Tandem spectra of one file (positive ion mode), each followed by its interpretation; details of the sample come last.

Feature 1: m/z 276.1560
60.0449 = 75 C2H6NO+ / 70.0654 = 87 C4H8N+ / 72.0811 = 63 C4H10N+ / 74.0603 = 41 C3H8NO+ / 84.0446 = 55 C4H6NO+ / 84.0809 = 115 C5H10N+ / 86.0966 = 343 C5H12N+ / 87.0554 = 62 C3H7N2O+ / 128.1073 = 47 C7H14NO+ / 129.1026 = 67 C6H13N2O+ / 130.0867 = 66 C6H12NO2+ / 136.0763 = 41 C8H10NO+ / 138.0554 = 61 C7H8NO2+ / 143.1182 = 88 C7H15N2O+ / 159.0764 = 47 C6H11N2O3+ / 173.1288 = 1000 C8H17N2O2+ / 174.1321 = 88 / 190.1077 = 43 C8H16NO4+ (loss of C3H6N2O) / 201.1239 = 201 C9H17N2O3+ (loss of C2H5NO2) / 212.0922 = 48 C10H14NO4+ (loss of CH8N2O) / 214.1440 = 83 / 230.1391 = 45 / 232.0831 = 104 / 232.1180 = 51 C10H18NO5+ (loss of CH4N2) / 236.1131 = 72 / 242.1388 = 70 / 260.0777 = 114 / 260.1494 = 120
ID: Likely formula C11H21N3O5 ([M+H]+, ion C11H22N3O5+). RT 0.5 min.

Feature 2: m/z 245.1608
60.0561 = 55 / 70.0654 = 570 C4H8N+ / 71.0495 = 44 C4H7O+ / 72.0811 = 261 C4H10N+ / 84.0445 = 91 / 84.0809 = 206 / 86.0965 = 197 / 98.0965 = 81 / 112.0871 = 82 C5H10N3+ / 112.1122 = 55 / 113.0710 = 79 C5H9N2O+ / 115.0867 = 150 C5H11N2O+ / 116.0708 = 193 C5H10NO2+ / 118.0864 = 142 / 129.1025 = 94 / 130.0865 = 43 / 132.0657 = 59 / 144.0656 = 57 / 158.0925 = 293 C6H12N3O2+ (loss of C4H9NO) / 175.1192 = 229 C6H15N4O2+ (loss of C4H6O) / 183.1132 = 273 / 185.1288 = 120 C9H17N2O2+ (loss of CH4N2O) / 186.1128 = 286 C9H16NO3+ (loss of CH5N3) / 200.1285 = 69 / 228.1232 = 43 / 228.1341 = 281 C10H18N3O3+ (loss of NH3) / 229.1183 = 129 / 245.1608 = 1000 C10H21N4O3+ (precursor)
ID: Level 3: C10H20N4O3 | [M+H]+ | C4:0 N-Acyl Arginine or isomer | CCCC(=O)NC(CCCN=C(N)N)C(=O)O. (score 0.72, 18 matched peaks). RT 0.4 min.

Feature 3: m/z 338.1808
72.0810 = 88 C4H10N+ / 84.0808 = 37 / 85.0285 = 23 / 86.0965 = 51 C5H12N+ / 87.0441 = 35 / 97.0284 = 95 C5H5O2+ / 102.0914 = 22 / 113.0598 = 169 C6H9O2+ / 118.0864 = 84 C5H12NO2+ / 127.0392 = 33 / 130.0865 = 60 C6H12NO2+ / 132.1021 = 87 C6H14NO2+ / 143.0579 = 61 / 143.0703 = 21 / 150.0914 = 38 / 185.0811 = 33 / 196.0972 = 88 / 198.1129 = 165 / 244.1179 = 1000 C11H18NO5+ (loss of C3H10O3) / 245.1213 = 138 / 274.1647 = 99 C13H24NO5+ (loss of CH2O2 + H2O) / 320.1702 = 370 C14H26NO7+ (loss of H2O) / 321.1736 = 64 / 338.1808 = 20 C14H28NO8+ (precursor)
ID: Likely formula C14H27NO8 ([M+H]+, ion C14H28NO8+). Class: Carboxylic acids and derivatives. RT 0.4 min.

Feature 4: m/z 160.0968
55.0547 = 71 C4H7+ / 60.0812 = 177 C3H10N+ / 69.0338 = 21 / 70.0654 = 57 C4H8N+ (loss of C3H6O3) / 72.0810 = 30 / 72.9374 = 62 / 81.0171 = 24 / 83.0493 = 30 / 86.0601 = 107 C4H8NO+ (loss of C3H6O2) / 86.0965 = 34 / 90.9477 = 41 / 96.0808 = 27 / 98.0601 = 643 C5H8NO+ (loss of C2H6O2) / 99.0634 = 39 / 100.0757 = 29 / 101.0598 = 345 C5H9O2+ (loss of C2H5NO) / 112.0758 = 25 / 113.9639 = 447 / 114.0552 = 42 C5H8NO2+ (loss of C2H6O) / 114.1279 = 547 / 115.1312 = 41 / 124.0759 = 95 C7H10NO+ (loss of 2 H2O) / 131.9746 = 125 / 141.9589 = 42 / 142.0865 = 1000 C7H12NO2+ (loss of H2O) / 143.0898 = 83 / 160.0969 = 337 C7H14NO3+ (precursor)
ID: Likely formula C7H13NO3 ([M+H]+, ion C7H14NO3+). RT 0.4 min.
Chance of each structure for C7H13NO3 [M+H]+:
1-(2,3-dihydroxypropyl)pyrrolidin-2-one, O=C1CCCN1CC(O)CO (in silico) (0.12)
other (0.88)

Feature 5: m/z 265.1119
81.0449 = 32 / 84.0809 = 32 / 86.0965 = 34 / 120.0810 = 1000 C8H10N+ / 122.0715 = 641 C6H8N3+ / 123.0748 = 42 / 144.0480 = 151 C6H10NOS+ / 167.0928 = 42 C7H11N4O+ (loss of C5H6S) / 200.1285 = 33 / 228.1232 = 22 / 237.1347 = 24 / 246.1339 = 22 / 249.1235 = 34
ID: Ion formula C12H17N4OS+; adduct and structure open. RT 0.4 min.

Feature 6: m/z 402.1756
70.0654 = 259 C4H8N+ / 72.0811 = 127 C4H10N+ / 84.0809 = 140 C5H10N+ / 85.0285 = 88 C4H5O2+ / 86.0965 = 101 C5H12N+ / 87.0440 = 87 C4H7O2+ / 97.0285 = 269 C5H5O2+ / 107.0493 = 115 C7H7O+ / 113.0599 = 491 C6H9O2+ / 123.0442 = 114 C7H7O2+ / 127.0393 = 105 C6H7O3+ / 136.0760 = 136 C8H10NO+ / 143.0580 = 87 / 144.0660 = 104 C6H10NO3+ / 147.0442 = 87 C9H7O2+ / 148.0760 = 166 C9H10NO+ / 165.0547 = 232 C9H9O3+ / 182.0816 = 169 C9H12NO3+ / 187.1083 = 101 / 194.0816 = 89 C10H12NO3+ / 203.1033 = 115 / 214.0865 = 84 C13H12NO2+ / 260.0921 = 134 / 262.1078 = 103 / 308.1129 = 1000 C15H18NO6+ (loss of C3H10O3) / 309.1163 = 204 / 338.1590 = 92 / 384.1654 = 358 C18H26NO8+ (loss of H2O)
ID: Ion formula C18H28NO9+; adduct and structure open. Class: Carboxylic acids and derivatives. RT 0.5 min.

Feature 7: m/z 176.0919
56.0500 = 61 C3H6N+ / 60.0560 = 84 / 70.0654 = 228 C4H8N+ / 72.0810 = 538 C4H10N+ / 74.0603 = 69 C3H8NO+ / 84.0445 = 1000 C4H6NO+ (loss of C3H8O3) / 84.0809 = 72 C5H10N+ (loss of C2H4O4) / 85.0285 = 68 C4H5O2+ (loss of C3H9NO2) / 88.0393 = 117 C3H6NO2+ (loss of C4H8O2) / 98.0601 = 77 C5H8NO+ (loss of C2H6O3) / 102.0550 = 133 C4H8NO2+ (loss of C3H6O2) / 112.0759 = 61 C6H10NO+ (loss of CH2O2 + H2O) / 113.0711 = 107 / 116.0708 = 205 C5H10NO2+ (loss of C2H4O2) / 118.0864 = 341 C5H12NO2+ (loss of C2H2O2) / 129.1025 = 412 / 130.0502 = 528 C5H8NO3+ (loss of C2H6O) / 130.0866 = 661 C6H12NO2+ (loss of CH2O2) / 130.1230 = 473 / 131.0342 = 64 C5H7O4+ (loss of C2H7N) / 132.0846 = 86 / 133.0321 = 398 / 134.0450 = 129 C4H8NO4+ (loss of C3H6) / 140.0710 = 74 C7H10NO2+ (loss of 2 H2O) / 158.0813 = 107 C7H12NO3+ (loss of H2O) / 159.0657 = 60 C7H11O4+ (loss of NH3) / 159.0764 = 199 / 176.0919 = 133 C7H14NO4+ (precursor)
ID: Likely formula C7H13NO4 ([M+H]+, ion C7H14NO4+). RT 0.4 min.
Chance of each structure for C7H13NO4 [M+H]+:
Poly(gamma-ethyl L-glutamate), CCOC(=O)CCC(N)C(=O)O (0.48)
other (0.52)

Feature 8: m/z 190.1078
55.0547 = 30 / 57.0340 = 24 / 69.0338 = 26 / 72.0811 = 625 C4H10N+ / 73.0844 = 80 / 74.0603 = 77 C3H8NO+ / 84.0445 = 290 C4H6NO+ / 84.0809 = 62 C5H10N+ / 97.0284 = 30 / 98.0965 = 25 / 102.0550 = 179 C4H8NO2+ (loss of C4H8O2) / 118.0864 = 349 C5H12NO2+ (loss of C3H4O2) / 119.0898 = 55 / 120.0657 = 22 / 126.0916 = 56 C7H12NO+ (loss of CH2O2 + H2O) / 128.0708 = 28 / 130.0502 = 1000 C5H8NO3+ (loss of C3H8O) / 130.0866 = 34 / 131.0535 = 65 / 143.1182 = 102 / 144.0657 = 38 / 144.1022 = 174 C7H14NO2+ (loss of CH2O2) / 144.1214 = 24 / 146.0272 = 25 / 148.0607 = 174 C5H10NO4+ (loss of C3H6) / 172.0605 = 28 / 172.0969 = 83 C8H14NO3+ (loss of H2O) / 190.1077 = 96 C8H16NO4+ (precursor)
ID: Ion formula C8H16NO4+; adduct and structure open. RT 0.3 min.

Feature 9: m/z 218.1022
56.0500 = 100 C3H6N+ / 58.0656 = 35 / 70.0655 = 47 C4H8N+ / 72.0811 = 256 C4H10N+ / 74.0603 = 1000 C3H8NO+ / 84.0445 = 48 C4H6NO+ / 84.0809 = 131 C5H10N+ / 86.0602 = 20 / 86.0965 = 439 C5H12N+ / 101.0710 = 40 / 116.0708 = 48 C5H10NO2+ / 118.0864 = 215 C5H12NO2+ / 128.1072 = 24 / 129.1025 = 104 / 130.0866 = 59 C6H12NO2+ (loss of C3H4O3) / 147.1131 = 31 / 155.1180 = 21 / 172.0606 = 24 / 172.0970 = 24 / 173.1287 = 163 / 200.0923 = 21 / 201.1238 = 53
ID: Likely formula C9H15NO5 ([M+H]+, ion C9H16NO5+). Class: Carboxylic acids and derivatives. RT 0.4 min.

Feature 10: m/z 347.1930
70.0655 = 52 C4H8N+ / 72.0810 = 123 C4H10N+ / 74.0603 = 93 C3H8NO+ / 84.0446 = 81 C4H6NO+ / 84.0809 = 124 C5H10N+ / 86.0965 = 1000 C5H12N+ / 101.0710 = 54 C4H9N2O+ / 102.0549 = 54 C4H8NO2+ / 118.0863 = 52 C5H12NO2+ / 120.0658 = 95 C4H10NO3+ / 129.1024 = 55 C6H13N2O+ / 130.0502 = 77 C5H8NO3+ / 140.0709 = 82 C7H10NO2+ / 141.1026 = 59 C7H13N2O+ / 155.1179 = 106 C8H15N2O+ / 157.1335 = 58 C8H17N2O+ / 173.1288 = 253 C8H17N2O2+ / 183.1133 = 142 C9H15N2O2+ / 187.1444 = 176 C9H19N2O2+ / 200.1398 = 345 C9H18N3O2+ / 201.1238 = 124 C9H17N2O3+ / 203.1030 = 119 C8H15N2O4+ / 215.1393 = 54 C10H19N2O3+ / 217.0819 = 117 C8H13N2O5+ / 228.1344 = 89 C10H18N3O3+ / 229.1184 = 124 C10H17N2O4+ / 231.0978 = 118 C9H15N2O5+ / 235.0924 = 66 C8H15N2O6+
ID: Likely formula C14H26N4O6 ([M+H]+, ion C14H27N4O6+). RT 0.5 min.

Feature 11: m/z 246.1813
55.0547 = 40 C4H7+ / 68.0498 = 38 / 70.0654 = 73 C4H8N+ / 72.0810 = 1000 C4H10N+ / 73.0844 = 33 / 84.0445 = 55 C4H6NO+ / 84.0809 = 625 C5H10N+ / 86.0965 = 647 C5H12N+ / 87.0553 = 47 C3H7N2O+ / 87.0998 = 33 / 102.0550 = 47 C4H8NO2+ / 118.0864 = 95 C5H12NO2+ / 129.1025 = 127 C6H13N2O+ / 130.0502 = 153 C5H8NO3+ / 130.0866 = 117 C6H12NO2+ / 130.0977 = 37 / 131.0819 = 29 / 133.0611 = 288 C4H9N2O3+ / 142.0864 = 42 C7H12NO2+ / 147.0767 = 156 C5H11N2O3+ (loss of C6H13N) / 147.1130 = 66 C6H15N2O2+ (loss of C5H9NO) / 148.0607 = 307 / 158.0812 = 38 / 183.1132 = 40 C9H15N2O2+ (loss of C2H9NO) / 211.1079 = 41 / 229.1184 = 83 / 229.1547 = 90 C11H21N2O3+ (loss of NH3) / 246.1809 = 148 C11H24N3O3+ (precursor)
ID: Likely formula C11H23N3O3 ([M+H]+, ion C11H24N3O3+). Class: Carboxylic acids and derivatives. RT 0.3 min.
Chance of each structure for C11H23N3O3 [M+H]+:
Lysylvaline, CC(C)C(NC(=O)C(N)CCCCN)C(=O)O (0.06)
Valyllysine, CC(C)C(N)C(=O)NC(CCCCN)C(=O)O (0.05)
other (0.89)

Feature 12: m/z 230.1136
70.0654 = 144 C4H8N+ / 72.0810 = 73 C4H10N+ / 81.0336 = 56 C5H5O+ / 84.0444 = 31 C4H6NO+ / 86.0601 = 30 C4H8NO+ / 86.0965 = 126 C5H12N+ / 87.0553 = 44 C3H7N2O+ / 90.0549 = 39 C3H8NO2+ / 98.0601 = 40 C5H8NO+ / 115.0867 = 86 C5H11N2O+ / 118.0864 = 40 C5H12NO2+ / 127.0868 = 52 C6H11N2O+ / 138.1029 = 64 C7H12N3+ (loss of C2H4O4) / 139.0870 = 32 C7H11N2O+ (loss of C2H5NO3) / 140.0710 = 30 C7H10NO2+ (loss of C2H6N2O2) / 152.0707 = 126 C8H10NO2+ (loss of CH6N2O2) / 159.0764 = 81 C6H11N2O3+ (loss of C3H5NO) / 171.0629 = 31 / 173.0923 = 53 C7H13N2O3+ (loss of C2H3NO) / 183.1131 = 29 / 184.1084 = 177 C8H14N3O2+ (loss of CH2O2) / 194.0817 = 37 / 198.0765 = 85 / 212.0917 = 31 / 212.1030 = 39 C9H14N3O3+ (loss of H2O) / 213.0735 = 32 / 215.1026 = 35 / 230.1134 = 1000 C9H16N3O4+ (precursor)
ID: Likely formula C9H15N3O4 ([M+H]+, ion C9H16N3O4+). RT 0.4 min.

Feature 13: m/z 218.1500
55.0548 = 46 C4H7+ / 60.0448 = 73 C2H6NO+ / 70.0654 = 243 C4H8N+ / 72.0811 = 1000 C4H10N+ / 83.0605 = 81 C4H7N2+ / 84.0445 = 382 C4H6NO+ / 84.0809 = 862 C5H10N+ / 86.0965 = 51 C5H12N+ / 87.0553 = 47 C3H7N2O+ / 90.0550 = 493 C3H8NO2+ / 102.0550 = 99 C4H8NO2+ / 120.0657 = 78 C4H10NO3+ (loss of C5H10N2) / 129.1025 = 190 C6H13N2O+ (loss of C3H7NO2) / 130.0502 = 169 C5H8NO3+ (loss of C4H12N2) / 130.0865 = 221 C6H12NO2+ (loss of C3H8N2O) / 133.0610 = 48 C4H9N2O3+ (loss of C5H11N) / 147.0766 = 118 C5H11N2O3+ (loss of C4H9N) / 147.1130 = 99 C6H15N2O2+ (loss of C3H5NO) / 148.0607 = 286 / 155.0816 = 135 C7H11N2O2+ (loss of C2H9NO) / 172.0276 = 51 / 172.0970 = 63 C8H14NO3+ (loss of CH6N2) / 200.1034 = 179 / 200.1286 = 46 / 201.0874 = 356 / 201.1237 = 135 C9H17N2O3+ (loss of NH3) / 202.1079 = 49 / 218.1500 = 123 C9H20N3O3+ (precursor)
ID: Ion formula C9H20N3O3+; adduct and structure open. RT 0.2 min.

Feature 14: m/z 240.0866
55.0547 = 98 C4H7+ / 69.0338 = 21 / 70.0654 = 23 / 83.0493 = 49 C5H7O+ / 84.0809 = 24 / 85.0648 = 23 / 101.0598 = 207 C5H9O2+ / 110.0602 = 26 / 111.0442 = 47 C6H7O2+ / 112.0394 = 41 C5H6NO2+ / 130.0866 = 23 / 136.0760 = 95 C8H10NO+ / 140.0345 = 1000 C6H6NO3+ / 141.0379 = 66 / 212.1030 = 23 / 240.0865 = 101 C11H14NO5+ (precursor)
ID: Likely formula C11H13NO5 ([M+H]+, ion C11H14NO5+). Class: Pyridines and derivatives. RT 0.4 min.

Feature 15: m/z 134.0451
74.0239 = 1000 C2H4NO2+ (loss of C2H4O2) / 75.0272 = 25 / 87.0999 = 21 / 88.0394 = 696 C3H6NO2+ (loss of CH2O2) / 89.0427 = 25 / 116.0344 = 85 C4H6NO3+ (loss of H2O) / 123.0793 = 23 / 134.0451 = 69 C4H8NO4+ (precursor)
ID: [M+H]+ of Aspartic acid (C4H7NO4); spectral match. NC(CC(=O)O)C(=O)O No standard was run, so an isomer is possible. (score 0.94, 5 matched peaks). RT 0.3 min.

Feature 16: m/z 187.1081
55.0547 = 22 / 70.0654 = 267 C4H8N+ / 72.0810 = 487 C4H10N+ / 75.0555 = 62 C2H7N2O+ / 84.0445 = 51 C4H6NO+ / 84.0809 = 58 C5H10N+ / 86.0965 = 22 / 99.0553 = 106 C4H7N2O+ (loss of C4H8O2) / 113.0347 = 30 / 114.0552 = 58 C5H8NO2+ (loss of C3H7NO) / 115.0504 = 680 C4H7N2O2+ (loss of C4H8O) / 116.0708 = 1000 C5H10NO2+ (loss of C3H5NO) / 117.0740 = 55 / 118.0864 = 202 C5H12NO2+ (loss of C3H3NO) / 126.0916 = 28 / 128.0708 = 111 C6H10NO2+ (loss of C2H5NO) / 129.1024 = 26 / 130.0866 = 25 / 137.0121 = 29 / 142.0502 = 92 C6H8NO3+ (loss of C2H7N) / 142.0687 = 31 / 142.0865 = 98 C7H12NO2+ (loss of CH3NO) / 143.1181 = 60 C7H15N2O+ (loss of CO2) / 144.0770 = 235 / 158.0812 = 27 / 165.0067 = 60 / 170.0561 = 63 / 187.1081 = 135 C8H15N2O3+ (precursor)
ID: Likely formula C8H14N2O3 ([M+H]+, ion C8H15N2O3+). RT 0.3 min.
Chance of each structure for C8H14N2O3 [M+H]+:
Alanyl-proline, CC(N)C(=O)N1CCCC1C(=O)O (0.47)
1-[2-(methylamino)acetyl]pyrrolidine-2-carboxylic acid, CNCC(=O)N1CCCC1C(=O)O (0.04)
other (0.49)

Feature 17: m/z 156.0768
74.0967 = 22 / 83.0605 = 37 / 93.0448 = 23 / 95.0604 = 68 C5H7N2+ (loss of CH3NO2) / 110.0714 = 1000 C5H8N3+ (loss of CH2O2) / 111.0747 = 62 / 156.0768 = 208 C6H10N3O2+ (precursor)
ID: Ion formula C6H10N3O2+; adduct and structure open. RT 0.2 min.

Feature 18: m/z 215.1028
70.0654 = 1000 C4H8N+ / 71.0687 = 45 / 72.0810 = 58 C4H10N+ / 74.0603 = 75 C3H8NO+ / 84.0445 = 37 / 84.0809 = 216 C5H10N+ / 84.9598 = 92 / 86.0965 = 101 C5H12N+ / 116.0708 = 197 C5H10NO2+ (loss of C4H5NO2) / 127.0868 = 60 C6H11N2O+ (loss of C3H4O3) / 129.1025 = 216 C6H13N2O+ (loss of C3H2O3) / 130.0502 = 40 / 130.0866 = 118 C6H12NO2+ (loss of C3H3NO2) / 133.0763 = 96 C8H9N2+ (loss of CH6O4) / 137.0713 = 141 C7H9N2O+ (loss of C2H6O3) / 147.1130 = 57 / 149.0710 = 32 / 151.0867 = 54 C8H11N2O+ (loss of CH2O2 + H2O) / 152.0708 = 111 C8H10NO2+ (loss of CH5NO2) / 161.0709 = 133 C9H9N2O+ (loss of 3 H2O) / 170.0813 = 27 / 179.0817 = 235 C9H11N2O2+ (loss of 2 H2O) / 197.0925 = 267 C9H13N2O3+ (loss of H2O) / 198.0766 = 42 C9H12NO4+ (loss of NH3) / 198.0957 = 30 / 198.1129 = 33 / 206.0704 = 36 / 215.1026 = 356 C9H15N2O4+ (precursor)
ID: Ion formula C9H15N2O4+; adduct and structure open. RT 0.3 min.

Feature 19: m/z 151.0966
56.0500 = 122 / 57.0340 = 1000 C3H5O+ (loss of C3H10O3) / 59.0496 = 358 C3H7O+ (loss of C3H8O3) / 61.0110 = 61 / 61.0288 = 48 C2H5O2+ (loss of C4H10O2) / 68.9824 = 43 / 69.0338 = 208 C4H5O+ (loss of C2H10O3) / 73.0287 = 48 C3H5O2+ (loss of C3H10O2) / 75.0443 = 715 C3H7O2+ (loss of C3H8O2) / 82.0139 = 106 / 86.9927 = 85 / 87.0441 = 347 C4H7O2+ (loss of C2H8O2) / 89.0597 = 370 C4H9O2+ (loss of C2H6O2) / 100.0244 = 351 / 101.0252 = 55 / 104.0529 = 132 / 105.0034 = 135 / 105.0369 = 83 / 110.0088 = 163 / 117.0547 = 86 C5H9O3+ (loss of CH6O) / 118.0351 = 52 / 124.0760 = 45 / 128.0195 = 759 / 129.0197 = 72 / 130.0171 = 61 / 133.0321 = 386 / 146.0299 = 58 / 151.0948 = 54
ID: Likely formula C6H14O4 ([M+H]+, ion C6H15O4+). RT 0.4 min.

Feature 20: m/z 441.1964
57.0340 = 38 / 59.0496 = 92 C3H7O+ / 69.0338 = 36 / 70.0654 = 56 / 81.0336 = 48 C5H5O+ / 83.0493 = 35 / 84.0809 = 54 / 85.0285 = 494 C4H5O2+ / 87.0442 = 145 C4H7O2+ / 97.0285 = 403 C5H5O2+ / 98.0318 = 33 / 99.0442 = 69 C5H7O2+ / 101.0598 = 286 C5H9O2+ / 110.0714 = 42 / 111.0444 = 64 C6H7O2+ / 113.0599 = 550 C6H9O2+ / 117.0547 = 33 / 127.0393 = 112 C6H7O3+ / 129.0549 = 37 / 143.0706 = 1000 C7H11O3+ / 144.0738 = 86 / 145.0498 = 44 C6H9O4+ / 155.0705 = 124 C8H11O3+ / 161.0809 = 130 C7H13O4+ / 167.0705 = 48 C9H11O3+ / 185.0812 = 254 C9H13O4+ / 203.0918 = 119 C9H15O5+ / 215.1392 = 40
ID: Ion formula C18H33O12+; adduct and structure open. RT 0.5 min.
